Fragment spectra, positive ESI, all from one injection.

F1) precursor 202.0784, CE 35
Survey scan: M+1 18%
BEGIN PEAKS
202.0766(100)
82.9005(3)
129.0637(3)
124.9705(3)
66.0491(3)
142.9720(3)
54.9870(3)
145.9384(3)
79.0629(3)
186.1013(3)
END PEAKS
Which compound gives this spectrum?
No confident match or formula. Retention 684 s.

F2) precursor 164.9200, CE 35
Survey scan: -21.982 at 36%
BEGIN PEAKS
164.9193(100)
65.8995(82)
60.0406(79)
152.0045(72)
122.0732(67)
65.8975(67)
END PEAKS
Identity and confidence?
Unassigned. Retention 695 s.

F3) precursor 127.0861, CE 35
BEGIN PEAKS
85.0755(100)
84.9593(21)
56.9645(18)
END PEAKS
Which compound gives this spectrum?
Ion formula C6H11N2O+; adduct and structure open. (p = 1.00). Retention 700 s.

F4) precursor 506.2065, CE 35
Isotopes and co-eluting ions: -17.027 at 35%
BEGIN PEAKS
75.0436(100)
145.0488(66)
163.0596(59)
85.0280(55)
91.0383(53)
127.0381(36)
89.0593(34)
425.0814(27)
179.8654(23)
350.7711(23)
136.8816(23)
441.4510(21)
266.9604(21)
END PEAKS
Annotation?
Assigned ions: 163.0596 C6H11O5+, 145.0488 C6H9O4+, 75.0436 C3H7O2+. Ion C18H36NO15+, likely [M+NH4]+ of C18H32O15; structure open. Class: Organooxygen compounds. (p = 0.90). Retention 702 s.

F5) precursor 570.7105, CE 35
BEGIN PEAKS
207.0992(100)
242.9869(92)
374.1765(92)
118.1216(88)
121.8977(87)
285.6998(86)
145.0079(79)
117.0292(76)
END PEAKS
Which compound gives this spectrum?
Unknown. Retention 703 s.

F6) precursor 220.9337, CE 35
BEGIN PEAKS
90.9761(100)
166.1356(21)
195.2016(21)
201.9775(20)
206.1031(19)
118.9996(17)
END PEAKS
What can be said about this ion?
No confident match or formula. Retention 715 s.

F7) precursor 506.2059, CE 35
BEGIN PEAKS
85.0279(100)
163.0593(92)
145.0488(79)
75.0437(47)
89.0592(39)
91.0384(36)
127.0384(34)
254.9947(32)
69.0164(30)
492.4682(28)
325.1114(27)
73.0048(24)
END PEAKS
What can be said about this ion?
Assigned ions: 163.0593 C6H11O5+, 85.0279 C4H5O2+. Ion C18H36NO15+, likely [M+NH4]+ of C18H32O15; structure open. Class: Organooxygen compounds. (p = 0.90). Retention 716 s.

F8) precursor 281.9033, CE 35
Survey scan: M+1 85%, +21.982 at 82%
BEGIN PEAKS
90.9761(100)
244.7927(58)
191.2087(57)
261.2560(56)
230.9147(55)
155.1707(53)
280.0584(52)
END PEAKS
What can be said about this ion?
Unassigned. Retention 716 s.

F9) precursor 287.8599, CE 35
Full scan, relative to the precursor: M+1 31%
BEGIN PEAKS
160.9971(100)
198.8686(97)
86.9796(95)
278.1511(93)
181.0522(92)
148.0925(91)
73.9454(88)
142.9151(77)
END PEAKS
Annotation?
Unassigned. Retention 728 s.

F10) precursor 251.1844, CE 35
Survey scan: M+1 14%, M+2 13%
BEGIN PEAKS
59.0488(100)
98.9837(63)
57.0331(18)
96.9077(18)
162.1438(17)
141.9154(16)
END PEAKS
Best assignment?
Main product ions: 59.0488 C3H7O+, 57.0331 C3H5O+. Ion C12H27O5+, likely [M+H]+ of C12H26O5; structure open. Class: Organooxygen compounds. (p = 0.92). Retention 741 s.
Structure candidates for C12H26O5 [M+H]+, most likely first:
- Tetrapropylene glycol, CC(O)COC(C)COC(C)COC(C)CO, p=0.46
- 3-[3-[3-(3-hydroxypropoxy)propoxy]propoxy]propan-1-ol, OCCCOCCCOCCCOCCCO, p=0.10
- CC(O)COCC(C)OC(C)COCC(C)O, p=0.06
- CC(O)COC(C)COCC(C)OCC(C)O, p=0.06
- 1-[2-[2-(2-hydroxypropoxy)propoxy]propoxy]propan-2-ol, CC(O)COCC(C)OCC(C)OCC(C)O, p=0.06
- other, p=0.26

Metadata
Organism: Homo sapiens
MS platform: Obitrap ID-X Tribrid
Clinical group: deceased body donor
Method: HILIC, positive ESI, metabolomics
Material: tibial bone
Time: 2-10 days (fresh, pre-placement)
Decomposition stage: Fresh
Title: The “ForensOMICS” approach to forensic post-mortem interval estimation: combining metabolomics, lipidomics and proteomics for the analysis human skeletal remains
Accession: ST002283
